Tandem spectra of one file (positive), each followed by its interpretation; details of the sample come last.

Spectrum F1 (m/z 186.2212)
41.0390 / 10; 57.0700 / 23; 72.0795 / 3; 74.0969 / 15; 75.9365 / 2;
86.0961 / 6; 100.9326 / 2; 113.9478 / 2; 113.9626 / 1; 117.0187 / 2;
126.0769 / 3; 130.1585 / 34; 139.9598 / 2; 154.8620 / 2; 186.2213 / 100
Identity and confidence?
Fragments: 130.1585 C8H20N+, 74.0969 C4H12N+, 57.0700 C4H9+. The ion is C12H28N+. Likely class: Organonitrogen compounds. Confidence 1.00.

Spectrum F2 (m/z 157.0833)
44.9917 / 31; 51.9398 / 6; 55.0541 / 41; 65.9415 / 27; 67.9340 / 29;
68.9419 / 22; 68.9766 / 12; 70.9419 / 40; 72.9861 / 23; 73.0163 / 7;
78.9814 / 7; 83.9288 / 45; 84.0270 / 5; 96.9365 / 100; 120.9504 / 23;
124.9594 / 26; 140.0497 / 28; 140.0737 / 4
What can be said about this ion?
Unknown.

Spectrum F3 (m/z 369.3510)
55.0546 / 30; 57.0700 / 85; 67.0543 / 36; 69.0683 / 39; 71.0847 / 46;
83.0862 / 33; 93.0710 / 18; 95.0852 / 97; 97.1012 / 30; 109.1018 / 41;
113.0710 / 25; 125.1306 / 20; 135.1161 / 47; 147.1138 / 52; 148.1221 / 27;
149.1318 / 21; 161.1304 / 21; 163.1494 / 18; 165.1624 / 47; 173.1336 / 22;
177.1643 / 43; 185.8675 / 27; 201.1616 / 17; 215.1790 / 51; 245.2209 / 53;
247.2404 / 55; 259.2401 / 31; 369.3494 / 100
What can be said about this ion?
Main product ions: 247.2404 C18H31+, 215.1790 C16H23+, 95.0852 C7H11+, 57.0700 C4H9+. The ion is C27H45+. Confidence 1.00.

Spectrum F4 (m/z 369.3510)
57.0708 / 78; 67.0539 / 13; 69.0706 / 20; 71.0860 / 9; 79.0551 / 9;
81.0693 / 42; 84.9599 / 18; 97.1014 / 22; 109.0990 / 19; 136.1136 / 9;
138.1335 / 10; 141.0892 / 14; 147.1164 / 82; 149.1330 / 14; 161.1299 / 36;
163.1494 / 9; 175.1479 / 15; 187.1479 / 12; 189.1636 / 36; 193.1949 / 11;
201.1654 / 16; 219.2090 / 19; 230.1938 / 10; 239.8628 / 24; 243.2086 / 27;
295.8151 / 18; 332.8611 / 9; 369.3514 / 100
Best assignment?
Fragment formulas: 243.2086 C18H27+, 189.1636 C14H21+, 147.1164 C11H15+, 97.1014 C7H13+, 81.0693 C6H9+, 69.0706 C5H9+. The ion is C27H45+. Confidence 0.90.
Structure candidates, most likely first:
- CC(C)CCCC(C)C1CCC2C3=CC=C4CCCCC4(C)C3CCC21C as [M+H]+, p=11%
- Cholesterol, CC(C)CCCC(C)C1CCC2C3CC=C4CC(O)CCC4(C)C3CCC12C as [M+H-H2O]+, p=6%
- other, p=83%

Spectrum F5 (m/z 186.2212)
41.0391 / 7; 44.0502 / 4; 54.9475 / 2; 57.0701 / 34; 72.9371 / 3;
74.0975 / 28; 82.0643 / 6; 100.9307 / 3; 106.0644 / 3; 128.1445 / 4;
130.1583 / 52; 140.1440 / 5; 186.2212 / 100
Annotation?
Peaks explained: 130.1583 C8H20N+, 57.0701 C4H9+. The ion is C12H28N+. Likely class: Organonitrogen compounds. Confidence 1.00.

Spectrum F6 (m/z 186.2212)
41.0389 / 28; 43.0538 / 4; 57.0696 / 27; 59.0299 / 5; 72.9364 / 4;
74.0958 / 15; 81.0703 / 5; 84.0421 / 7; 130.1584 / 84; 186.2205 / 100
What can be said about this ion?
Fragment formulas: 130.1584 C8H20N+, 74.0958 C4H12N+, 57.0696 C4H9+, 43.0538 C3H7+, 41.0389 C3H5+. The ion is C12H28N+. Likely class: Organonitrogen compounds. Confidence 1.00.

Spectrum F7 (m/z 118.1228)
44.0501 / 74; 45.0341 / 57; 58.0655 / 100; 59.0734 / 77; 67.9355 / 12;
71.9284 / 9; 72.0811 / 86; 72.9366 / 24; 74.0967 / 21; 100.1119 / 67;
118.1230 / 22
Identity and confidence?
Losses: H2O (water) to 100.1119. C6H15NO, [M+H]+: N,N-Diethylethanolamine or an isomer (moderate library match). C(C)N(CC)CCO.

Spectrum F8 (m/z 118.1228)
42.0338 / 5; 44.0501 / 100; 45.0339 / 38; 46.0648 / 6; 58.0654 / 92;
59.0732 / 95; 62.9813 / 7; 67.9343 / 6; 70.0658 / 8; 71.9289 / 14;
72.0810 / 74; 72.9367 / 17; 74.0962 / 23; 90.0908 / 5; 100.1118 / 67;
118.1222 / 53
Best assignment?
Fragment formulas: 72.0810 C4H10N+, 58.0654 C3H8N+, 44.0501 C2H6N+. C6H15NO, [M+H]+: N,N-Diethylethanolamine or an isomer (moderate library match). CCN(CC)CCO.

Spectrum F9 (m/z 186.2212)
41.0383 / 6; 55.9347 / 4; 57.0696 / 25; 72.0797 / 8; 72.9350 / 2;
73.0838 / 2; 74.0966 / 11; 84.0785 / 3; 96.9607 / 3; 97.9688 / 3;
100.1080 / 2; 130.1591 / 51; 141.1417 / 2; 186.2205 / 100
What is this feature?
Main product ions: 130.1591 C8H20N+, 74.0966 C4H12N+, 72.0797 C4H10N+, 57.0696 C4H9+. The ion is C12H28N+. Confidence 1.00.

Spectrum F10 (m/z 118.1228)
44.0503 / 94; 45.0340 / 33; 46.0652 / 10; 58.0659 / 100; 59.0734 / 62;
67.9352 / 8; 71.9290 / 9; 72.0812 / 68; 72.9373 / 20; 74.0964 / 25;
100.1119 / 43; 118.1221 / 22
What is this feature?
The precursor loses H2O (water) to 100.1119. Formula C6H15NO, ion [M+H]+. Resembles N,N-Diethylethanolamine (CCN(CC)CCO) but not peak for peak; possibly an isomer.

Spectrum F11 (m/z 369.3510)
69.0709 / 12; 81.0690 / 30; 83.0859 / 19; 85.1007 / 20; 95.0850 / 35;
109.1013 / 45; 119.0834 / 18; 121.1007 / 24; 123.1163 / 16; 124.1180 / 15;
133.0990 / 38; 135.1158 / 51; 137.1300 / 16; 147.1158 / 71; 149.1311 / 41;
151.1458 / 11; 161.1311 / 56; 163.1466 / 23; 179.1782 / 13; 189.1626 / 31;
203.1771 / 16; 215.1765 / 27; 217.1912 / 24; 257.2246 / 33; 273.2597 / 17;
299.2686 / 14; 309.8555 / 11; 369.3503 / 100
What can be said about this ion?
Main product ions: 161.1311 C12H17+, 147.1158 C11H15+. The ion is C27H45+. Confidence 1.00.

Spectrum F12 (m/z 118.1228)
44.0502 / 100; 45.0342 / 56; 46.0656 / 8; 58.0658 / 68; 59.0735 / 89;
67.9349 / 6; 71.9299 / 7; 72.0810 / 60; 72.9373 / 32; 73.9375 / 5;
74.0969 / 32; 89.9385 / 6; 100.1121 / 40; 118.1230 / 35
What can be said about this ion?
Fragments: 72.0810 C4H10N+, 58.0658 C3H8N+, 44.0502 C2H6N+. Level 3: C6H15NO | [M+H]+ | N,N-Diethylethanolamine or isomer | CCN(CC)CCO.

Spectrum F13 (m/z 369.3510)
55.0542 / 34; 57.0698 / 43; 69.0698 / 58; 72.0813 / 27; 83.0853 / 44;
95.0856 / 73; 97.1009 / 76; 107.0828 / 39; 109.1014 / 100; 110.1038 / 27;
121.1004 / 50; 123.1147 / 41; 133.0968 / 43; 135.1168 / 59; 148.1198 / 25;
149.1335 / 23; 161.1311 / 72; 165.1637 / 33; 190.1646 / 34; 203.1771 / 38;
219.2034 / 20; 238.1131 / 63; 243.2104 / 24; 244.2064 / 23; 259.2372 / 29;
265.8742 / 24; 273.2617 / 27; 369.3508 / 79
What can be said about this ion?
Peaks explained: 109.1014 C8H13+, 97.1009 C7H13+. The ion is C27H45+. Confidence 0.99.
Structure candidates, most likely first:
- Cholesterol, CC(C)CCCC(C)C1CCC2C3CC=C4CC(O)CCC4(C)C3CCC12C as [M+H-H2O]+, p=10%
- 9,10-seco-5,7,10(19)-cholestatriene, C=C1CCCCC1=CC=C1CCCC2(C)C1CCC2C(C)CCCC(C)C as [M+H]+, p=9%
- Cholesta-3,5-diene, CC(C)CCCC(C)C1CCC2C3CC=C4C=CCCC4(C)C3CCC12C as [M+H]+, p=9%
- CC(C)CCCC(C)C1CCC2C3C(O)CC4=CCCCC4(C)C3CCC12C as [M+H-H2O]+, p=4%
- Allocholesterol, CC(C)CCCC(C)C1CCC2C3CCC4=CC(O)CCC4(C)C3CCC12C as [M+H-H2O]+, p=4%
- other, p=64%

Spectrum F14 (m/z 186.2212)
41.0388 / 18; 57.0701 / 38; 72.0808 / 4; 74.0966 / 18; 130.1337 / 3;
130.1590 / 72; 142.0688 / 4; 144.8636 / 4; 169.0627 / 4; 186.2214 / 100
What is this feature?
Fragments: 130.1590 C8H20N+, 74.0966 C4H12N+, 57.0701 C4H9+. The ion is C12H28N+. Likely class: Organonitrogen compounds. Confidence 1.00.

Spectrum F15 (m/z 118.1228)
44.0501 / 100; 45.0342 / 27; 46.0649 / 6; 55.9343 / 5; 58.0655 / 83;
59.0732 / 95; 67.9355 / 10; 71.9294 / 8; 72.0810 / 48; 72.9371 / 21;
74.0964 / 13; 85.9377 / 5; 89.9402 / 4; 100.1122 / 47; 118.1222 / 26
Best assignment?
Fragments: 58.0655 C3H8N+, 44.0501 C2H6N+. [M+H]+ of C6H15NO. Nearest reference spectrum N,N-Diethylethanolamine, CCN(CC)CCO; the fit is partial, so an isomer is as likely.

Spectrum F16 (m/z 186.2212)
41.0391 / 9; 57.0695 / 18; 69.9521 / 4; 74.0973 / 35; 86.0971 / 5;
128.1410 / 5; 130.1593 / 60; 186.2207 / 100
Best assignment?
The ion is C12H28N+. Confidence 1.00.

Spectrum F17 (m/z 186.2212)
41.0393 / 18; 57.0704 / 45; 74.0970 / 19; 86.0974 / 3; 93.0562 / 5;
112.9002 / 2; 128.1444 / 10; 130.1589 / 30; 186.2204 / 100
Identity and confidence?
Main product ions: 130.1589 C8H20N+, 74.0970 C4H12N+, 57.0704 C4H9+, 41.0393 C3H5+. The ion is C12H28N+. Likely class: Organonitrogen compounds. Confidence 1.00.

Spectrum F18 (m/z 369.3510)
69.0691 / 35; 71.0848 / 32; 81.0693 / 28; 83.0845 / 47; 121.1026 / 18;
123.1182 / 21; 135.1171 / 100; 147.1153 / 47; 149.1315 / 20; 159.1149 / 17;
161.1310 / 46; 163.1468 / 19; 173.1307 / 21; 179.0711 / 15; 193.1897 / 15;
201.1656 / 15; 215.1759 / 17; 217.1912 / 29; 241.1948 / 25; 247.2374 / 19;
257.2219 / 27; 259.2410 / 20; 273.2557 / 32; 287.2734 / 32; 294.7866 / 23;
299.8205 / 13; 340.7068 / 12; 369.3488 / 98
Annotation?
Fragments: 287.2734 C21H35+, 273.2557 C20H33+, 135.1171 C10H15+, 83.0845 C6H11+, 71.0848 C5H11+, 69.0691 C5H9+. The ion is C27H45+. Confidence 1.00.
Structure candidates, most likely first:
- Cholesterol, CC(C)CCCC(C)C1CCC2C3CC=C4CC(O)CCC4(C)C3CCC12C as [M+H-H2O]+, p=15%
- Cholesta-3,5-diene, CC(C)CCCC(C)C1CCC2C3CC=C4C=CCCC4(C)C3CCC12C as [M+H]+, p=10%
- 5-beta-cholestan-3-beta,6-beta-diol, CC(C)CCCC(C)C1CCC2C3CC(O)C4CC(O)CCC4(C)C3CCC12C as [M+H-2H2O]+, p=6%
- 5beta-cholestane-3alpha,7alpha-diol, CC(C)CCCC(C)C1CCC2C3C(O)CC4CC(O)CCC4(C)C3CCC12C as [M+H-2H2O]+, p=4%
- 15alpha-Hydroxycholestane, CC(C)CCCC(C)C1CC(O)C2C3CCC4CC(O)CCC4(C)C3CCC12C as [M+H-2H2O]+, p=4%
- other, p=61%

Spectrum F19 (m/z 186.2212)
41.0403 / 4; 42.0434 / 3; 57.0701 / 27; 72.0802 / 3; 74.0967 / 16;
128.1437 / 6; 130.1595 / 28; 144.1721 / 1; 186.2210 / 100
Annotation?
Main product ions: 130.1595 C8H20N+, 128.1437 C8H18N+, 74.0967 C4H12N+, 57.0701 C4H9+. The ion is C12H28N+. Confidence 1.00.

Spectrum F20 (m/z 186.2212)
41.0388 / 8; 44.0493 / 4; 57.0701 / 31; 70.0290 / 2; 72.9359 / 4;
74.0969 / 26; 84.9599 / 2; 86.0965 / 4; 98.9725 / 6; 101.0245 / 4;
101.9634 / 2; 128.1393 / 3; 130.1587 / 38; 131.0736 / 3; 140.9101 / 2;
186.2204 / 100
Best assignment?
Peaks explained: 130.1587 C8H20N+, 74.0969 C4H12N+, 57.0701 C4H9+. The ion is C12H28N+. Likely class: Organonitrogen compounds. Confidence 1.00.

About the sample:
Sample origin: Homo sapiens
Acquired on: 6545 Q-TOF LC/MS
Project: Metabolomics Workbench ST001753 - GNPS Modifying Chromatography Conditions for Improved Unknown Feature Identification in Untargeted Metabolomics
